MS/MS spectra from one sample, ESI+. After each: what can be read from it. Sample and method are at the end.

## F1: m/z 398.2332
149.0236(100) [C8H5O3+]  398.2330(32) [C24H32NO4+ precursor]  357.1473(24)  184.0737(9)  338.3057(9)  133.9749(7)
296.1282(7) [C18H18NO3+ (C6H14O lost)]  150.0269(6)  240.1023(5) [C15H14NO2+ (C9H18O2 lost)]  85.1018(5) [C6H13+]  358.1512(5)  268.0967(4) [C16H14NO3+ (C8H18O lost)]
115.9645(4)  167.0346(3)  264.2689(3)  369.1926(3)  156.9910(3)  57.0708(3)
314.1394(3)  109.1015(2)  95.0862(2)  81.0705(2)  142.9387(2)  71.0863(2)
Ion formula C24H32NO4+; adduct and structure open. Confidence 0.99. Retention 5.3 min.

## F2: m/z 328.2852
90.0556(100) [C3H8NO2+]  98.9848(30)  296.2953(26)  239.2372(10) [C16H31O+ (C3H7NO2 lost)]  72.0452(10) [C3H6NO+]  95.0861(8) [C7H11+]
71.0864(7) [C5H11+]  297.2983(6)  109.1017(6) [C8H13+]  57.0708(6) [C4H9+]  310.2726(6)  268.2639(6) [C17H34NO+ (C2H4O2 lost)]
85.1019(5) [C6H13+]  83.0863(5) [C6H11+]  81.0706(4) [C6H9+]  263.8908(4)  310.3091(4)  123.1172(3)
97.1019(3)  187.1118(3)  174.9923(3)  89.0605(3)  91.0591(2)  69.0707(2)
Ion C19H38NO3+, likely [M+H]+ of C19H37NO3; structure open. Confidence 0.97. Retention 5.3 min.
Chance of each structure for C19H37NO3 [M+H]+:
  Ala-C16:0, CCCCCCCCCCCCCCCC(=O)NC(C)C(=O)O (10%)
  something else (90%)

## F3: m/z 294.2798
294.2797(100) [C19H36NO+ precursor]  83.0863(73) [C6H11+]  95.0862(72) [C7H11+ (C12H25NO lost)]  109.1017(66) [C8H13+ (C11H23NO lost)]  69.0707(66) [C5H9+]  123.0245(66)
128.1073(64) [C7H14NO+ (C12H22 lost)]  97.1018(64) [C7H13+ (C12H23NO lost)]  114.0918(57) [C6H12NO+ (C13H24 lost)]  81.0706(57) [C6H9+]  142.1230(50) [C8H16NO+ (C11H20 lost)]  123.1173(42) [C9H15+ (C10H21NO lost)]
100.0762(37) [C5H10NO+ (C14H26 lost)]  156.1386(34) [C9H18NO+ (C10H18 lost)]  245.2269(33) [C18H29+ (CH7NO lost)]  133.1015(30) [C10H13+ (C9H23NO lost)]  121.1016(26) [C9H13+ (C10H23NO lost)]  170.1541(23) [C10H20NO+ (C9H16 lost)]
57.0708(23) [C4H9+]  147.1172(23) [C11H15+ (C8H21NO lost)]  111.1173(22) [C8H15+ (C11H21NO lost)]  71.0863(21) [C5H11+]  119.0860(21) [C9H11+ (C10H25NO lost)]  135.1171(20) [C10H15+ (C9H21NO lost)]
137.1328(20) [C10H17+ (C9H19NO lost)]  107.0859(19) [C8H11+ (C11H25NO lost)]  58.0296(19) [C2H4NO+]  67.0550(19) [C5H7+]
Ion formula C19H36NO+; adduct and structure open. Class: Fatty Acyls. Confidence 0.99. Retention 5.3 min.

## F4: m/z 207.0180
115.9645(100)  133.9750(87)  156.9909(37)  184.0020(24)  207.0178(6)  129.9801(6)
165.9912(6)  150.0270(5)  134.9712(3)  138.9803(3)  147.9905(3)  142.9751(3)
Unknown. Retention 5.3 min.

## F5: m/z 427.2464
427.2462(100) [C24H36NaO5+ precursor]  167.1046(86) [C8H16NaO2+]  189.0161(56) [C8H6NaO4+]  315.1204(55) [C16H20NaO5+ (C8H16 lost)]  301.1409(32) [C16H22NaO4+ (C8H14O lost)]  171.0054(10)
109.1016(10) [C8H13+]  95.0862(9) [C7H11+]  316.1250(8)  81.0706(7) [C6H9+]  319.2996(6)  74.0973(5)
168.1085(5)  385.1782(5)  190.0197(4)  302.1447(4)  97.1017(4) [C7H13+]  123.1170(4) [C9H15+]
80.9485(4)  83.0862(4) [C6H11+]  57.0707(4) [C4H9+]  69.0707(4) [C5H9+]  128.0531(3)  135.1168(3)
111.1172(3)  233.9001(3)  127.1121(3)  121.1016(3)
Ion C24H36NaO5+, likely [M+Na]+ of C24H36O5; structure open. Class: Benzene and substituted derivatives. Confidence 0.94. Retention 5.4 min.
Chance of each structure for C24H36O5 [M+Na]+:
  CCCCC(CC)COC(=O)c1ccccc1C(=O)OCC(CC)CCC(C)=O (in silico) (8%)
  2-O-octanoyl 1-O-octyl benzene-1,2-dicarboxylate, CCCCCCCCOC(=O)c1ccccc1C(=O)OC(=O)CCCCCCC (5%)
  something else (87%)

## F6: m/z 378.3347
378.3358(100) [C22H45NNaO2+ precursor]  332.2932(22) [C20H39NNaO+ (C2H6O lost)]  89.0604(21)  97.1018(14) [C7H13+]  109.1018(11) [C8H13+]  64.0167(9) [C2H3NNa+]
71.0864(9) [C5H11+]  57.0707(9) [C4H9+]  133.0860(8)  85.1020(7) [C6H13+]  141.0912(6) [C8H13O2+]  123.1172(6) [C9H15+]
184.0735(6)  80.9485(6)  95.0861(5) [C7H11+]  333.2973(4)  83.0862(4) [C6H11+]  121.1017(4) [C9H13+]
141.1278(4) [C9H17O+]  149.1331(4) [C11H17+]  111.1172(4) [C8H15+]  69.0707(4) [C5H9+]  90.9771(4)  98.1069(3)
195.1228(2)  81.0705(2) [C6H9+]  151.0971(2)  151.1487(2) [C11H19+]
Ion formula C22H45NNaO2+; adduct and structure open. Another ion of the same compound would help confirm this. Confidence 0.96. Retention 5.4 min.

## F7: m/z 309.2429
309.2428(100) [C19H33O3+ precursor]  291.2322(61) [C19H31O2+ (H2O lost)]  99.0810(23) [C6H11O+]  193.1591(19) [C13H21O+ (C6H12O2 lost)]  165.1277(18) [C11H17O+ (C8H16O2 lost)]  107.0860(17) [C8H11+]
95.0861(16) [C7H11+]  71.0864(16) [C5H11+]  93.0705(14) [C7H9+]  81.0706(13) [C6H9+]  149.1327(12) [C11H17+ (C8H16O3 lost)]  121.1016(11) [C9H13+ (C10H20O3 lost)]
292.2357(11)  83.0862(10) [C6H11+]  135.1171(10) [C10H15+ (C9H18O3 lost)]  97.1018(9) [C7H13+]  161.1327(9) [C12H17+ (C7H16O3 lost)]  235.1695(8) [C15H23O2+ (C4H10O lost)]
109.1017(8) [C8H13+]  119.0859(8) [C9H11+ (C10H22O3 lost)]  69.0707(8) [C5H9+]  175.1486(7) [C13H19+ (C6H14O3 lost)]  153.1276(7) [C10H17O+ (C9H16O2 lost)]  163.1483(7) [C12H19+ (C7H14O3 lost)]
105.0704(7) [C8H9+]  147.1171(6) [C11H15+ (C8H18O3 lost)]  133.1015(5) [C10H13+ (C9H20O3 lost)]  123.1173(4) [C9H15+ (C10H18O3 lost)]
Ion formula C19H33O3+; adduct and structure open. Confidence 1.00. Retention 5.5 min.

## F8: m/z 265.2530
97.1018(100) [C7H13+ (C11H20O lost)]  265.2527(99) [C18H33O+ precursor]  83.0863(93) [C6H11+ (C12H22O lost)]  95.0862(90) [C7H11+ (C11H22O lost)]  135.1171(69) [C10H15+ (C8H18O lost)]  81.0706(68) [C6H9+ (C12H24O lost)]
109.1016(63) [C8H13+ (C10H20O lost)]  121.1016(59) [C9H13+ (C9H20O lost)]  69.0707(58) [C5H9+ (C13H24O lost)]  247.2423(57) [C18H31+ (H2O lost)]  111.1173(54) [C8H15+ (C10H18O lost)]  149.1328(45) [C11H17+ (C7H16O lost)]
123.1172(28) [C9H15+ (C9H18O lost)]  111.0809(25) [C7H11O+ (C11H22 lost)]  107.0860(25) [C8H11+ (C10H22O lost)]  67.0551(23) [C5H7+ (C13H26O lost)]  163.1483(23) [C12H19+ (C6H14O lost)]  57.0708(22) [C4H9+]
71.0864(19) [C5H11+ (C13H22O lost)]  93.0705(17) [C7H9+ (C11H24O lost)]  97.0654(17) [C6H9O+ (C12H24 lost)]  137.1328(16) [C10H17+ (C8H16O lost)]  85.1018(14) [C6H13+ (C12H20O lost)]  151.1484(13) [C11H19+ (C7H14O lost)]
55.0551(13) [C4H7+]  125.0965(12) [C8H13O+ (C10H20 lost)]  177.1643(11) [C13H21+ (C5H12O lost)]  125.1328(11) [C9H17+ (C9H16O lost)]
Ion formula C18H33O+; adduct and structure open. Class: Fatty Acyls. Confidence 1.00. Retention 5.7 min.

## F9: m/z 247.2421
247.2426(100) [C18H31+ precursor]  135.1171(97) [C10H15+ (C8H16 lost)]  124.0873(92)  121.1016(71) [C9H13+ (C9H18 lost)]  149.1327(63) [C11H17+ (C7H14 lost)]  95.0861(39) [C7H11+ (C11H20 lost)]
107.0860(34) [C8H11+ (C10H20 lost)]  81.0706(32) [C6H9+ (C12H22 lost)]  163.1484(31) [C12H19+ (C6H12 lost)]  109.1017(28) [C8H13+ (C10H18 lost)]  93.0705(25) [C7H9+ (C11H22 lost)]  177.1642(17) [C13H21+ (C5H10 lost)]
191.1797(15) [C14H23+ (C4H8 lost)]  83.0863(13) [C6H11+ (C12H20 lost)]  123.1173(12) [C9H15+ (C9H16 lost)]  67.0551(11) [C5H7+ (C13H24 lost)]  165.1640(10) [C12H21+ (C6H10 lost)]  97.1018(10) [C7H13+ (C11H18 lost)]
69.0708(10) [C5H9+ (C13H22 lost)]  136.1205(8)  151.1484(8) [C11H19+ (C7H12 lost)]  137.1329(7) [C10H17+ (C8H14 lost)]  79.0549(7) [C6H7+ (C12H24 lost)]  205.1952(7) [C15H25+ (C3H6 lost)]
71.0864(7) [C5H11+ (C13H20 lost)]  125.0909(6)  225.0431(5)  57.0708(5) [C4H9+ (C14H22 lost)]
Ion formula C18H31+; adduct and structure open. Confidence 1.00. Retention 5.7 min.

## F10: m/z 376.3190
121.0652(100) [C8H9O+]  376.3192(95) [C22H43NNaO2+ precursor]  138.0916(33) [C8H12NO+]  122.0684(5)  95.0862(5) [C7H11+]  347.2762(4)
71.0864(4)  80.9483(4)  109.1014(3)  81.0707(3)  85.1020(3)  57.0707(3)
89.0604(2)  90.9774(2)
Ion formula C22H43NNaO2+; adduct and structure open. Another ion of the same compound would help confirm this. Confidence 0.93. Retention 5.7 min.

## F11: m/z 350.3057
350.3055(100) [C22H40NO2+ precursor]  305.2476(82) [C20H33O2+ (C2H7N lost)]  252.2327(26) [C16H30NO+ (C6H10O lost)]  60.0816(22) [C3H10N+]  332.2959(21) [C22H38NO+ (H2O lost)]  95.0860(19) [C7H11+]
171.1202(18)  177.1641(18) [C13H21+ (C9H19NO2 lost)]  72.0452(17) [C3H6NO+]  306.2514(17)  121.1015(15) [C9H13+]  304.2618(15)
107.0861(14) [C8H11+]  81.0706(13) [C6H9+]  149.1328(13) [C11H17+]  109.1016(13) [C8H13+]  212.1636(12)  163.1482(11) [C12H19+ (C10H21NO2 lost)]
88.0763(11) [C4H10NO+]  133.1042(10)  135.1169(10) [C10H15+]  189.1644(10) [C14H21+ (C8H19NO2 lost)]  184.1695(9) [C11H22NO+ (C11H18O lost)]  156.1385(9) [C9H18NO+ (C13H22O lost)]
123.1173(9) [C9H15+]  170.1541(9) [C10H20NO+ (C12H20O lost)]  179.1432(9) [C12H19O+ (C10H21NO lost)]  97.1017(9) [C7H13+]
Ion formula C22H40NO2+; adduct and structure open. Confidence 0.98. Retention 6.0 min.

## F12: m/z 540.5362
256.2639(100) [C16H34NO+]  284.2950(75) [C18H38NO+]  311.2948(72) [C20H39O2+]  540.5361(67) [C34H70NO3+ precursor]  283.2636(62) [C18H35O2+]  257.2672(11)
312.2979(10)  285.2985(10)  89.0604(8)  284.2672(7)  371.1640(6)  274.2744(5) [C16H36NO2+]
88.0765(4) [C4H10NO+]  102.0920(4) [C5H12NO+]  133.0860(4)  60.0601(4)  302.3056(3)  71.0863(3)
Ion formula C34H70NO3+; adduct and structure open. Confidence 0.99. Retention 6.0 min.

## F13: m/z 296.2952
296.2955(100) [C19H38NO+ precursor]  95.0861(10) [C7H11+]  97.1018(10) [C7H13+ (C12H25NO lost)]  83.0863(10) [C6H11+]  109.1017(7) [C8H13+ (C11H25NO lost)]  71.0864(7) [C5H11+]
57.0708(7) [C4H9+]  81.0706(7) [C6H9+]  114.0918(6) [C6H12NO+ (C13H26 lost)]  69.0707(6) [C5H9+]  149.1327(6) [C11H17+ (C8H21NO lost)]  256.2641(6)
111.1173(6) [C8H15+ (C11H23NO lost)]  85.1019(6) [C6H13+]  135.1172(5) [C10H15+ (C9H23NO lost)]  128.1073(5) [C7H14NO+ (C12H24 lost)]  121.1016(5) [C9H13+ (C10H25NO lost)]  100.0763(5) [C5H10NO+ (C14H28 lost)]
133.0651(5)  123.1172(4) [C9H15+ (C10H23NO lost)]  80.9486(4)  142.1229(4) [C8H16NO+ (C11H22 lost)]  107.0861(3) [C8H11+ (C11H27NO lost)]  111.0809(3) [C7H11O+ (C12H27N lost)]
90.9773(3)  125.0967(3) [C8H13O+ (C11H25N lost)]  261.2590(3) [C19H33+ (H2O + NH3 lost)]  163.1485(3)
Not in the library, but it fragments like FA 22:1 amide offset by -42.0470 = -C3H6. So [M+H]+ of C19H37NO. Likely change: C3H6 fewer (shorter chain). The formula is firmer than the structure. Retention 6.1 min.

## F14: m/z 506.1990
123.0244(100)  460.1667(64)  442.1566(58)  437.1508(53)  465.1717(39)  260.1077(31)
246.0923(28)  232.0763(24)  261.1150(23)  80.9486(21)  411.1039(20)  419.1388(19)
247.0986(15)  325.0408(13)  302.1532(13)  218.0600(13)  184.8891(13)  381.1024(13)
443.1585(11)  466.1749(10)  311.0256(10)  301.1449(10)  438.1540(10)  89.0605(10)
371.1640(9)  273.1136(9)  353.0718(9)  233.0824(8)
Unassigned. Retention 6.3 min.

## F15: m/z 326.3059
88.0763(100) [C4H10NO+]  326.3059(30) [C20H40NO2+ precursor]  296.2949(17) [C19H38NO+ (CH2O lost)]  98.9847(11)  261.8954(11)  233.9003(6)
71.0863(5) [C5H11+]  57.0708(5) [C4H9+]  95.0861(5) [C7H11+]  85.1019(4)  284.9111(4)  89.0796(3)
83.0862(3)  81.0706(3)  109.1017(3)  93.0373(3)  279.9060(3)  89.0603(3)
263.8910(3)  184.8889(2)  116.9722(2)  310.3107(2)
Ion formula C20H40NO2+; adduct and structure open. Confidence 1.00. Retention 6.4 min.

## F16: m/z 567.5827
284.2951(100) [C18H38NO+]  311.2944(17) [C20H39O2+]  312.3266(16) [C20H42NO+]  283.2633(13) [C18H35O2+]  89.0604(10)  285.2978(10)
119.0859(9) [C9H11+]  67.9549(8)  105.0702(6) [C8H9+]  133.0860(6)  80.9484(6)  121.0649(5) [C8H9O+]
184.8887(4)  371.1624(4)  73.0292(3)  90.9773(3)  226.9513(2)  57.0708(2)
Ion formula C36H75N2O2+; adduct and structure open. Confidence 0.97. Retention 6.6 min.

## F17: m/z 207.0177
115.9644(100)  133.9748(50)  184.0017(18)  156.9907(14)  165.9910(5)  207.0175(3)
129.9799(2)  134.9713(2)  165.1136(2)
No confident match or formula. Retention 6.6 min.

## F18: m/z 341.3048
71.0863(100) [C5H11+]  57.0708(82) [C4H9+]  341.3052(80) [C21H41O3+ precursor]  85.1018(79) [C6H13+]  95.0861(63) [C7H11+]  109.1015(37) [C8H13+]
81.0706(33) [C6H9+]  97.1017(32) [C7H13+]  83.0862(29) [C6H11+]  57.0344(22) [C3H5O+]  69.0707(19) [C5H9+]  123.1170(16) [C9H15+]
67.0550(13) [C5H7+]  111.1172(12) [C8H15+]  285.2791(11) [C18H37O2+ (C3H4O lost)]  89.0602(9)  99.1175(8) [C7H15+]  103.0759(7) [C5H11O2+]
137.1324(7) [C10H17+]  55.0550(6) [C4H7+]  86.1051(4)  96.0895(4)  121.1016(4)  117.0912(3)
58.0741(3)  110.1051(2)
Ion formula C21H41O3+; adduct and structure open. Class: Glycerolipids. Confidence 1.00. Retention 6.6 min.

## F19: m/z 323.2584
291.2320(100) [C19H31O2+ (CH4O lost)]  323.2586(73) [C20H35O3+ precursor]  165.1276(44) [C11H17O+ (C9H18O2 lost)]  99.0810(35) [C6H11O+]  95.0861(29) [C7H11+]  71.0863(26) [C5H11+]
81.0706(24) [C6H9+]  83.0862(23) [C6H11+]  107.0859(21) [C8H11+]  97.1018(21) [C7H13+]  93.0705(20) [C7H9+]  292.2350(19)
193.1591(19) [C13H21O+ (C7H14O2 lost)]  121.1016(18) [C9H13+]  109.1016(18) [C8H13+]  69.0707(17) [C5H9+]  135.1169(17) [C10H15+ (C10H20O3 lost)]  276.8545(16)
149.1327(16) [C11H17+ (C9H18O3 lost)]  299.0623(14)  163.1481(12) [C12H19+ (C8H16O3 lost)]  123.1172(11) [C9H15+]  235.1696(10) [C15H23O2+ (C5H12O lost)]  119.0860(9) [C9H11+]
161.1330(9) [C12H17+ (C8H18O3 lost)]  175.1487(8) [C13H19+ (C7H16O3 lost)]  86.0972(8)  133.1014(8) [C10H13+ (C10H22O3 lost)]
Ion C20H35O3+, likely [M+H]+ of C20H34O3; structure open. Confidence 0.90. Retention 6.7 min.

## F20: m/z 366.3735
97.1018(100) [C7H13+]  83.0863(95) [C6H11+]  95.0862(69) [C7H11+]  111.1173(58) [C8H15+]  81.0706(53) [C6H9+]  69.0707(53) [C5H9+]
135.1171(52) [C10H15+]  109.1016(52) [C8H13+]  57.0708(50) [C4H9+]  71.0864(48) [C5H11+]  121.1016(46) [C9H13+]  149.1328(42) [C11H17+]
114.0918(34) [C6H12NO+]  85.1019(33) [C6H13+]  100.0762(32) [C5H10NO+]  123.1172(31) [C9H15+]  111.0809(30) [C7H11O+]  366.3735(26) [C24H48NO+ precursor]
331.3362(24) [C24H43+ (H2O + NH3 lost)]  125.0964(23) [C8H13O+]  163.1485(23) [C12H19+]  128.1073(23) [C7H14NO+]  97.0654(23) [C6H9O+]  107.0861(22) [C8H11+]
197.0601(21)  139.1120(19) [C9H15O+]  125.1329(19) [C9H17+]  67.0551(18) [C5H7+]
Ion formula C24H48NO+; adduct and structure open. Class: Fatty Acyls. Confidence 1.00. Retention 6.9 min.

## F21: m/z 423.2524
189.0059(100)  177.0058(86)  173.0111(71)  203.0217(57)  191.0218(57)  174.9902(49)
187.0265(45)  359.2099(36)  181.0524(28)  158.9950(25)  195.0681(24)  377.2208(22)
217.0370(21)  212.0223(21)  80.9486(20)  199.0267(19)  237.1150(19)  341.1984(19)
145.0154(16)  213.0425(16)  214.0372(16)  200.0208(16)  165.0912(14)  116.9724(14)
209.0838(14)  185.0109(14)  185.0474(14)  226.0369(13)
No annotation. Retention 7.4 min.

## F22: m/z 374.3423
91.0549(100) [C7H7+]  374.3423(42) [C25H44NO+ precursor]  92.0582(6)  95.0862(3)
Ion formula C25H44NO+; adduct and structure open. Class: Fatty Acyls. Confidence 1.00. Retention 7.6 min.

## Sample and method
Organism or sample type: Mus musculus
Mass spectrometer: Q Exactive Plus
Study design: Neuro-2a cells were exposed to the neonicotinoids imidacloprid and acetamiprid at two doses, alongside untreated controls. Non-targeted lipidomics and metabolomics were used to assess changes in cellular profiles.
Run details: material: cells; strain: Neuro-2a; treatment: acetamiprid
Project: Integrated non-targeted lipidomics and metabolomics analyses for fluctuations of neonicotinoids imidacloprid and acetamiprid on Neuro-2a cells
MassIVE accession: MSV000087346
